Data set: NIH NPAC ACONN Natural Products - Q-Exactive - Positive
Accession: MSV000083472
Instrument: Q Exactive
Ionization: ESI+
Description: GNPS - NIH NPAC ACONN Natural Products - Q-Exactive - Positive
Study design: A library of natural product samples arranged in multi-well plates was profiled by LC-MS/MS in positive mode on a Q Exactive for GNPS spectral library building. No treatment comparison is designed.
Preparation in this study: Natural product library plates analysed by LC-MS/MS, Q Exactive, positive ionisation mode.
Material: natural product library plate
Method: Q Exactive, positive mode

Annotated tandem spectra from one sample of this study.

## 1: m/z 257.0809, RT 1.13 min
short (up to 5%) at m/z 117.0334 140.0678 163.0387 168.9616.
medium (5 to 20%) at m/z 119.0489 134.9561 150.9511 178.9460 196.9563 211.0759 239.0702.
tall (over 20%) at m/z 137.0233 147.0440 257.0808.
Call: Fragment formulas: 147.0440 C9H7O2+, 137.0233 C7H5O3+. Level 2: isoliquiritigenin | C15H12O4 | [M+H]+ | O=C(C=Cc1ccc(O)cc1)c1ccc(O)cc1O Could also be Liquiritigenin (O=C1CC(c2ccc(O)cc2)Oc2cc(O)ccc21). Class: Linear 1,3-diarylpropanoids.

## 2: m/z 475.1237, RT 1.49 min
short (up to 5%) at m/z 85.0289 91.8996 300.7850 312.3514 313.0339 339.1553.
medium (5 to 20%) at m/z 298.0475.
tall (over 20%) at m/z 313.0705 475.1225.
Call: The ion is C23H23O11+. Confidence 0.98.

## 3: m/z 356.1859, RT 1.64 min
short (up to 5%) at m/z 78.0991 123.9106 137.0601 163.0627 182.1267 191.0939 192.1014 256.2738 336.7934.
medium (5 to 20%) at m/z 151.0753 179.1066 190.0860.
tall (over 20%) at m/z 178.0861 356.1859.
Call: The ion is C21H26NO4+. Likely class: Protoberberine alkaloids and derivatives. Confidence 1.00.

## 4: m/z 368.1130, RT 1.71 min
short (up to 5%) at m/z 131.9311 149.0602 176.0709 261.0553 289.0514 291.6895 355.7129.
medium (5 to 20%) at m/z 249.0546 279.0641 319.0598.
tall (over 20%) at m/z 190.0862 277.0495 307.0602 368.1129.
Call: Main product ions: 307.0602 C18H11O5+, 277.0495 C17H9O4+, 190.0862 C11H12NO2+. C20H17NO6, seen as [M+H]+. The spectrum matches Bicuculline, c12cc3c(cc1C(C1OC(=O)c4c1ccc1c4OCO1)N(C)CC2)OCO3 (MSI level 2). (Alkaloids and derivatives / Phthalide isoquinolines)

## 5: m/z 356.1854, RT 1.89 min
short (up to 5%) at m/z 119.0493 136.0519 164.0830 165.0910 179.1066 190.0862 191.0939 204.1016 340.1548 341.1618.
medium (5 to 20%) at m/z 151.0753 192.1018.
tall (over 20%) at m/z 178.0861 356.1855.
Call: The ion is C21H26NO4+. Likely class: Protoberberine alkaloids and derivatives. Confidence 1.00.

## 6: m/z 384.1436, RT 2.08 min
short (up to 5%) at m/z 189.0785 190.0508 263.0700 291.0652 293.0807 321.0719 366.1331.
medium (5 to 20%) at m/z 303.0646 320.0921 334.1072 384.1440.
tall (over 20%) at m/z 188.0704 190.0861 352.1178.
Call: Rhoeadine, C21H21NO6, [M+H]+, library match (level 2). SMILES COC1OC2c3cc4c(cc3CCN(C)C2c2ccc3c(c21)OCO3)OCO4 Regioisomers cannot be ruled out by MS2. Class: Rhoeadine alkaloids.

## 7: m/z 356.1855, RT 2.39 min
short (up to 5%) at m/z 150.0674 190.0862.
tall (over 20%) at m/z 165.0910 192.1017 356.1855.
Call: Tetrahydropalmatine, C21H25NO4, [M+H]+, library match (level 2). SMILES COc1cc2c(cc1OC)C1Cc3ccc(OC)c(OC)c3CN1CC2. Belongs to Alkaloids and derivatives / Protoberberine alkaloids and derivatives.

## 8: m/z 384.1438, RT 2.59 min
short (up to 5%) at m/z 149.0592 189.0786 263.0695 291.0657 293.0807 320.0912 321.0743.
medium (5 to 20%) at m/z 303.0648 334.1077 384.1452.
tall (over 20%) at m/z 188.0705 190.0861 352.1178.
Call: Assigned ions: 352.1178 C20H18NO5+, 190.0861 C11H12NO2+, 188.0705 C11H10NO2+. C21H21NO6, [M+H]+: Rhoeadine or an isomer (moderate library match). c1cc2c(c3c1C1C(OC3OC)c3cc4c(cc3CCN1C)OCO4)OCO2. Compound class: Alkaloids and derivatives > Rhoeadine alkaloids.

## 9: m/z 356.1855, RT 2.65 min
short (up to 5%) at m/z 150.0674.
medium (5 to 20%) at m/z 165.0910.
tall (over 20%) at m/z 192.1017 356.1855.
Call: [M+H]+, C21H25NO4, c12cc(OC)c(OC)cc1C1Cc3ccc(OC)c(OC)c3CN1CC2, Tetrahydropalmatine [level 2] Regioisomers cannot be ruled out by MS2. Belongs to Alkaloids and derivatives / Protoberberine alkaloids and derivatives.

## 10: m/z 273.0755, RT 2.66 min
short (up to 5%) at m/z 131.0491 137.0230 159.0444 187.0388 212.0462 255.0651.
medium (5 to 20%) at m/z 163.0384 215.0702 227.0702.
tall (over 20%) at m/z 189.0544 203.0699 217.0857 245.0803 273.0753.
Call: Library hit: 7-methoxy-8-(3-methyl-5-oxo-2H-furan-4-yl)chromen-2-one; C15H12O5; [M+H]+; COc1ccc2ccc(=O)oc2c1C1=C(C)COC1=O. Class: Coumarins and derivatives.

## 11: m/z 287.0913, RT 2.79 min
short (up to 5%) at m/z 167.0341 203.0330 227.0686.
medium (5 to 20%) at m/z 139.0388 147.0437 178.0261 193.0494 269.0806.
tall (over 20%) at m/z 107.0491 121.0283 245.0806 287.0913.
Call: Level 2: licochalcone B | C16H14O5 | [M+H]+ | COc1c(C=CC(=O)c2ccc(O)cc2)ccc(O)c1O Regioisomers cannot be ruled out by MS2. (Linear 1,3-diarylpropanoids)

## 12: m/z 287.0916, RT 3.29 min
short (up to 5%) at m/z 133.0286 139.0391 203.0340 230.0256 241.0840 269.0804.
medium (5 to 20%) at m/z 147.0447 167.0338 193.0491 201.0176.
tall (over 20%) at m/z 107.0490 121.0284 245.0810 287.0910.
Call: Peaks explained: 245.0810 C14H13O4+, 193.0491 C10H9O4+, 167.0338 C8H7O4+, 147.0447 C9H7O2+, 121.0284 C7H5O2+, 107.0490 C7H7O+. Neutral formula C16H14O5 ([M+H]+); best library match licochalcone B, SMILES COc1c(C=CC(=O)c2ccc(O)cc2)ccc(O)c1O. Stereochemistry is not determined. Belongs to Phenylpropanoids and polyketides / Linear 1,3-diarylpropanoids.

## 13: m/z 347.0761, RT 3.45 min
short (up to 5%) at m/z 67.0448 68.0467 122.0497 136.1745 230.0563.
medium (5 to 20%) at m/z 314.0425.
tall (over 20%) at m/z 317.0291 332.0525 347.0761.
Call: [M+H]+ of C17H14O8: COc1c(O)c(OC)c2oc(-c3ccc(O)c(O)c3)cc(=O)c2c1O, or an isomer much like it. Likely class: Flavonoids. Confidence 0.95.

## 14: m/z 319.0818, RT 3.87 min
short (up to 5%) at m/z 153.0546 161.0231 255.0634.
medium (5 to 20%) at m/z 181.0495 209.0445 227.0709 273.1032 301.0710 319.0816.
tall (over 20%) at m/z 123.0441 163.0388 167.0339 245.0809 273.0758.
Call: Assigned ions: 273.0758 C15H13O5+, 245.0809 C14H13O4+, 209.0445 C10H9O5+, 167.0339 C8H7O4+, 163.0388 C9H7O3+, 123.0441 C7H7O2+. [M+H]+ of C16H14O7: COc1cc(O)c2c(c1)OC(c1ccc(O)c(O)c1)C(O)C2=O, or an isomer much like it. Likely class: Flavonoids. Confidence 0.92.
Chance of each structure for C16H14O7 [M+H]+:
- 38% COc1cc(O)c2c(c1)OC(c1ccc(O)c(O)c1)C(O)C2=O
- 11% Cc1c(O)cc2c(c1O)C(=O)C(O)C(c1ccc(O)c(O)c1)O2
- 5% Cc1c(O)cc(O)c2c1OC(c1ccc(O)c(O)c1)C(O)C2=O
- 46% none of these

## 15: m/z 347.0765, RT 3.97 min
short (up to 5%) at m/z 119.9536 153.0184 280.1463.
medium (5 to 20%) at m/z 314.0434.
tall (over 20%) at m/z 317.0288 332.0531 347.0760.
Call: [M+H]+ of C17H14O8: COc1c(O)c(OC)c2oc(-c3ccc(O)c(O)c3)cc(=O)c2c1O, or an isomer much like it. Likely class: Flavonoids. Confidence 0.95.

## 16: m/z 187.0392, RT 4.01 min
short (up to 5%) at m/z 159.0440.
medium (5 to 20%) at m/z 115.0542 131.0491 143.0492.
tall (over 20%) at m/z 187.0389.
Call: Likely formula C11H6O3 ([M+H]+, ion C11H7O3+). Likely class: Coumarins and derivatives. Confidence 0.99.
Chance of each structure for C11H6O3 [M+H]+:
- 18% pyrano[3,2-b][1]benzofuran-2-one, O=c1ccc2oc3ccccc3c2o1
- 14% Psoralen, O=c1ccc2cc3ccoc3cc2o1
- 5% furo[2,3-g]chromen-2-one, O=c1cc2cc3occcc3cc2o1
- 5% Bakuchicin, O=c1ccc2c(ccc3ccoc32)o1
- 4% angelicin, O=c1ccc2ccc3occc3c2o1
- 54% none of these

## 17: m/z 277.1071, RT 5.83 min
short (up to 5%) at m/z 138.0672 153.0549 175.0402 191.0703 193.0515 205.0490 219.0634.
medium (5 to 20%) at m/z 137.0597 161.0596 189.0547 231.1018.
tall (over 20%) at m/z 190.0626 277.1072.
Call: Peaks explained: 231.1018 C14H15O3+, 189.0547 C11H9O3+, 137.0597 C8H9O2+. Likely formula C15H16O5 ([M+H]+, ion C15H17O5+). Likely class: Coumarins and derivatives. Confidence 0.95.
Chance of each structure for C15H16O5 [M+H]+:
- 14% COc1cc2oc(=O)ccc2cc1CC(=O)C(C)(C)O (in silico)
- 4% C=C(C)C(Cc1cc2ccc(=O)oc2cc1OC)OO
- 82% none of these

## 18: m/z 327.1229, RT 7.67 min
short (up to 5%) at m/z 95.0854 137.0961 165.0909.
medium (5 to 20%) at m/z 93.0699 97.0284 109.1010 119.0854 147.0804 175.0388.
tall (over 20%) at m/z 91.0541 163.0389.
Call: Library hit: 7-[(E)-3-methyl-4-(4-methyl-5-oxo-2H-furan-2-yl)but-2-enoxy]chromen-2-one; C19H18O5; [M+H]+; CC(=CCOc1ccc2ccc(=O)oc2c1)CC1C=C(C)C(=O)O1. Regioisomers cannot be ruled out by MS2. Compound class: Phenylpropanoids and polyketides > Coumarins and derivatives.

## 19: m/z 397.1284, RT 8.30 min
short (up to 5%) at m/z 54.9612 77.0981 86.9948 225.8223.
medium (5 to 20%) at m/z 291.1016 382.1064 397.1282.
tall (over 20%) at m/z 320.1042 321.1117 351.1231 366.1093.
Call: The ion is C22H21O7+. Likely class: Lignan lactones. Confidence 0.99.

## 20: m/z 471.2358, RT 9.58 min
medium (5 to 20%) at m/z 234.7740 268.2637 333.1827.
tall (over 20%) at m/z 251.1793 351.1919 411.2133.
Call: Fragments: 411.2133 C23H32NaO5+, 351.1919 C21H28NaO3+, 251.1793 C19H23+. Likely formula C25H36O7 ([M+Na]+, ion C25H36NaO7+). Likely class: Steroids and steroid derivatives. Confidence 0.98.

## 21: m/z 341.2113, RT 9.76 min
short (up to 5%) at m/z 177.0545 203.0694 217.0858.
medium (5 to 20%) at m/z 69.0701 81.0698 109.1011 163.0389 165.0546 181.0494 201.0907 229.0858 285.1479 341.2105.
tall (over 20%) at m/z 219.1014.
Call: Main product ions: 285.1479 C18H21O3+, 219.1014 C13H15O3+, 69.0701 C5H9+. The ion is C22H29O3+. Confidence 1.00.

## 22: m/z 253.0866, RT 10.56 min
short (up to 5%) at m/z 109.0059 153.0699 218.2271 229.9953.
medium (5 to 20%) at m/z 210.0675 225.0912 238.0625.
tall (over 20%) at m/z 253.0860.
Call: Fragment formulas: 225.0912 C15H13O2+, 153.0699 C12H9+. The ion is C16H13O3+. Confidence 1.00.

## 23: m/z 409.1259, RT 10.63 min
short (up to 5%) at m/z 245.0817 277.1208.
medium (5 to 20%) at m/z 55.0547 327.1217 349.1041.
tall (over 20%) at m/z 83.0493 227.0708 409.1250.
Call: Peaks explained: 227.0708 C14H11O3+, 83.0493 C5H7O+, 55.0547 C4H7+. Likely formula C21H22O7 ([M+Na]+, ion C21H22NaO7+). Likely class: Coumarins and derivatives. Confidence 0.99.
Chance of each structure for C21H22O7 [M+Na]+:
- 27% CC=C(C)C(=O)OC1C(OC(C)=O)c2c(ccc3ccc(=O)oc23)OC1(C)C
- 22% Samidin, CC(=O)OC1c2c(ccc3ccc(=O)oc23)OC(C)(C)C1OC(=O)C=C(C)C
- 5% CC=C(C)C(=O)OC1C(=O)Oc2c(ccc3c2C=CC(C)(C)O3)C1OC(C)=O
- 4% Isosamidin, CC(=O)OC1C(OC(=O)C=C(C)C)c2c(ccc3ccc(=O)oc23)OC1(C)C
- 42% none of these

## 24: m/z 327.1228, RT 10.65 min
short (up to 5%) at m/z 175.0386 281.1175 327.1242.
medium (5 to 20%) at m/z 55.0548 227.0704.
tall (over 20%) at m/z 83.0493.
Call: The ion is C19H19O5+. Likely class: Coumarins and derivatives. Confidence 0.99.

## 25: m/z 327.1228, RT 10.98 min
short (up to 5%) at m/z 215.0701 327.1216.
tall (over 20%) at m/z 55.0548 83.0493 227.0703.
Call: The ion is C19H19O5+. Likely class: Coumarins and derivatives. Confidence 0.99.
Chance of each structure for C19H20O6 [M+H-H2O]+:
- 10% Lasepitin, CC=C(C)C(=O)OC1c2c(ccc3ccc(=O)oc23)OC(C)(C)C1O
- 4% Isolaserpitin, CC=C(C)C(=O)OC1C(O)c2c(ccc3ccc(=O)oc23)OC1(C)C
- 3% CC(C)=CC(=O)OC1C(O)c2c(ccc3ccc(=O)oc23)OC1(C)C
- 83% none of these

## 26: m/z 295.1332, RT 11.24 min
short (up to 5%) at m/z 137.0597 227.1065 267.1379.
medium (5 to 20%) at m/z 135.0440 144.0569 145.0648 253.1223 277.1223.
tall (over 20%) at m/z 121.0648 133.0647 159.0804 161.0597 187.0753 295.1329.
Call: [M+H]+ of 1,5-bis(4-methoxyphenyl)penta-1,4-dien-3-one (C19H18O3); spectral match. COc1ccc(C=CC(=O)C=Cc2ccc(OC)cc2)cc1

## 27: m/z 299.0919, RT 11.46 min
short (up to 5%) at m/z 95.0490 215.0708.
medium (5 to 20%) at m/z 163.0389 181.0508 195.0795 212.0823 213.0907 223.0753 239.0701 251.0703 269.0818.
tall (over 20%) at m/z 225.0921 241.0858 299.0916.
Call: The ion is C17H15O5+. Confidence 0.99.

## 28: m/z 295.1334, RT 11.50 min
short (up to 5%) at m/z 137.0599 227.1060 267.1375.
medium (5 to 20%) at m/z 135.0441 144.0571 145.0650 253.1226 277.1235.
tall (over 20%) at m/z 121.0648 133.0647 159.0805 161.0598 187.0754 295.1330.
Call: Putatively 1,5-bis(4-methoxyphenyl)penta-1,4-dien-3-one (C19H18O3, [M+H]+): COc1ccc(C=CC(=O)C=Cc2ccc(OC)cc2)cc1

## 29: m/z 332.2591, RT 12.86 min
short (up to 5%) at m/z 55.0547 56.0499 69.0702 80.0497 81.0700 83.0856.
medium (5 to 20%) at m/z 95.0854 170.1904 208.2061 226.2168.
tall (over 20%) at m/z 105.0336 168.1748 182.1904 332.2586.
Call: Fragment formulas: 226.2168 C14H28NO+, 208.2061 C14H26N+, 182.1904 C12H24N+, 168.1748 C11H22N+, 105.0336 C7H5O+, 95.0854 C7H11+. The ion is C21H34NO2+. Confidence 0.99.

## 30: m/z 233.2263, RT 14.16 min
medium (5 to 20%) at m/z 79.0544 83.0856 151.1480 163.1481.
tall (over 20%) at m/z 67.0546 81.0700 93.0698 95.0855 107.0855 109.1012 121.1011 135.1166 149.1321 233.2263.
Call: The ion is C17H29+. Confidence 1.00.

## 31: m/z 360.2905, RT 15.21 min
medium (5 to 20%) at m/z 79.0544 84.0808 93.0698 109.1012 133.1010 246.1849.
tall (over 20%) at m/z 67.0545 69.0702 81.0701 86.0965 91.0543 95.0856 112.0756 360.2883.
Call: The ion is C23H38NO2+. Confidence 0.98.

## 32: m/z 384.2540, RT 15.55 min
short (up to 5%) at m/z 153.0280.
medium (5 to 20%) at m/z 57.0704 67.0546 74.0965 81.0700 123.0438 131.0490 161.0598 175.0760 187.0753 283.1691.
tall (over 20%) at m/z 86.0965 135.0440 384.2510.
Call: [M+H]+ of guineensine (C24H33NO3); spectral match. CC(C)CNC(=O)C=CC=CCCCCCCC=Cc1ccc2c(c1)OCO2 The spectrum does not place double bonds or branches. (Benzodioxoles)

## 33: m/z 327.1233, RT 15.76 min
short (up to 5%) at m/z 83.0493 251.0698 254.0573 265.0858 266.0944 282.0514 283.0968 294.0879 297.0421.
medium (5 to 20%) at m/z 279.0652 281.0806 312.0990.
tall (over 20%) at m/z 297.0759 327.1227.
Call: The ion is C19H19O5+. Confidence 0.99.

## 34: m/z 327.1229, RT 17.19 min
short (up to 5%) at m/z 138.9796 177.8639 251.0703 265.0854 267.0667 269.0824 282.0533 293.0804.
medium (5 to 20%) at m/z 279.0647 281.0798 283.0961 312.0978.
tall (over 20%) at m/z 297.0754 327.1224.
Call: Main product ions: 297.0754 C17H13O5+, 279.0647 C17H11O4+. Likely formula C19H18O5 ([M+H]+, ion C19H19O5+). Confidence 0.97.

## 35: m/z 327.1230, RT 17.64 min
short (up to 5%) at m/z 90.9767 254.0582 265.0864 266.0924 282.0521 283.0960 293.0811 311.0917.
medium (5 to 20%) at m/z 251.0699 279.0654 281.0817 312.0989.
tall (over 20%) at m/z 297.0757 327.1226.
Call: The ion is C19H19O5+. Confidence 0.99.
